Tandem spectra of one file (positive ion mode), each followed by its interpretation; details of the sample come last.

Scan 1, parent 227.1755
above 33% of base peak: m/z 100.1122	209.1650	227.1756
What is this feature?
Ion formula C12H23N2O2+; adduct and structure open. It comes off at 3.3 min.
Assigned peaks: 100.1122 C6H14N+ (loss of C6H9NO2) | 209.1650 C12H21N2O+ (loss of H2O) | 227.1756 C12H23N2O2+ precursor

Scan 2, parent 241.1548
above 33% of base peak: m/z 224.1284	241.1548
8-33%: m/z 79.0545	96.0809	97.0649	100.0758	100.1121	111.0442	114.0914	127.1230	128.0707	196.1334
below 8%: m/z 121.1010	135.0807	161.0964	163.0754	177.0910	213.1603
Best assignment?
Ion formula C12H21N2O3+; adduct and structure open. May be an in-source fragment. It comes off at 3.4 min.
Assigned peaks: 79.0545 C6H7+ (loss of C6H14N2O3) | 96.0809 C6H10N+ (loss of C6H11NO3) | 97.0649 C6H9O+ (loss of C6H12N2O2) | 100.0758 C5H10NO+ (loss of C7H11NO2) | 100.1121 C6H14N+ (loss of C6H7NO3) | 111.0442 C6H7O2+ (loss of C6H14N2O) | 114.0914 C6H12NO+ (loss of C6H9NO2) | 121.1010 C9H13+ (loss of C3H8N2O3) | 127.1230 C7H15N2+ (loss of C5H6O3) | 128.0707 C6H10NO2+ (loss of C6H11NO) | 135.0807 C9H11O+ (loss of C3H10N2O2) | 161.0964 C11H13O+ (loss of CH8N2O2) | 163.0754 C10H11O2+ (loss of C2H10N2O) | 177.0910 C11H13O2+ (loss of CH8N2O) | 196.1334 C11H18NO2+ (loss of CH3NO) | 213.1603 C11H21N2O2+ (loss of CO) | 224.1284 C12H18NO3+ (loss of NH3) | 241.1548 C12H21N2O3+ precursor

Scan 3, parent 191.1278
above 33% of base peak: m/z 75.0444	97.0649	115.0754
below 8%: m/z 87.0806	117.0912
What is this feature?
Ion formula C9H19O4+; adduct and structure open. It comes off at 3.3 min.
Assigned peaks: 75.0444 C3H7O2+ (loss of C6H12O2) | 87.0806 C5H11O+ (loss of C4H8O3) | 97.0649 C6H9O+ (loss of C3H10O3) | 115.0754 C6H11O2+ (loss of C3H8O2) | 117.0912 C6H13O2+ (loss of C3H6O2)

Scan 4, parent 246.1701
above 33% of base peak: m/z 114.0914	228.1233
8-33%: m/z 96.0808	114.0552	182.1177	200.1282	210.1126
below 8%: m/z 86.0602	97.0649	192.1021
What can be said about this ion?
Ion formula C12H24NO4+; adduct and structure open. It comes off at 3.4 min.
Assigned peaks: 86.0602 C4H8NO+ (loss of C8H16O3) | 96.0808 C6H10N+ (loss of C6H14O4) | 97.0649 C6H9O+ (loss of C6H15NO3) | 114.0552 C5H8NO2+ (loss of C7H16O2) | 114.0914 C6H12NO+ (loss of C6H12O3) | 182.1177 C10H16NO2+ (loss of C2H8O2) | 200.1282 C10H18NO3+ (loss of C2H6O)

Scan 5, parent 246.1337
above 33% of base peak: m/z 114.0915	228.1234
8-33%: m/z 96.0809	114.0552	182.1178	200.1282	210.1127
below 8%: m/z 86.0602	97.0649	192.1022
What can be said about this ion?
C11H20NO5+; most likely C11H19NO5 as [M+H]+. No structure assigned. Likely class: Fatty Acyls. It comes off at 3.4 min.
Assigned peaks: 86.0602 C4H8NO+ (loss of C7H12O4) | 96.0809 C6H10N+ (loss of C5H10O5) | 97.0649 C6H9O+ (loss of C5H11NO4) | 114.0552 C5H8NO2+ (loss of C6H12O3) | 114.0915 C6H12NO+ (loss of C5H8O4) | 182.1178 C10H16NO2+ (loss of CH2O2 + H2O) | 192.1022 C11H14NO2+ (loss of 3 H2O) | 200.1282 C10H18NO3+ (loss of CH2O2) | 210.1127 C11H16NO3+ (loss of 2 H2O) | 228.1234 C11H18NO4+ (loss of H2O)
Possible structures for C11H19NO5 [M+H]+ (probability): 6-(4-carboxybutanoylamino)hexanoic acid, O=C(O)CCCCCNC(=O)CCCC(=O)O (in silico): 0.19 | other: 0.81

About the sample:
Source given for the study: environmental samples
MS platform: Q Exactive
Study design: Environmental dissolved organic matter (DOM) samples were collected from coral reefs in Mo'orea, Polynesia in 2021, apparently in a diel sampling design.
Material: reef water dissolved organic matter
Setting: coral reef
Dataset: Moorea2021 Diel PearlJam Recharge
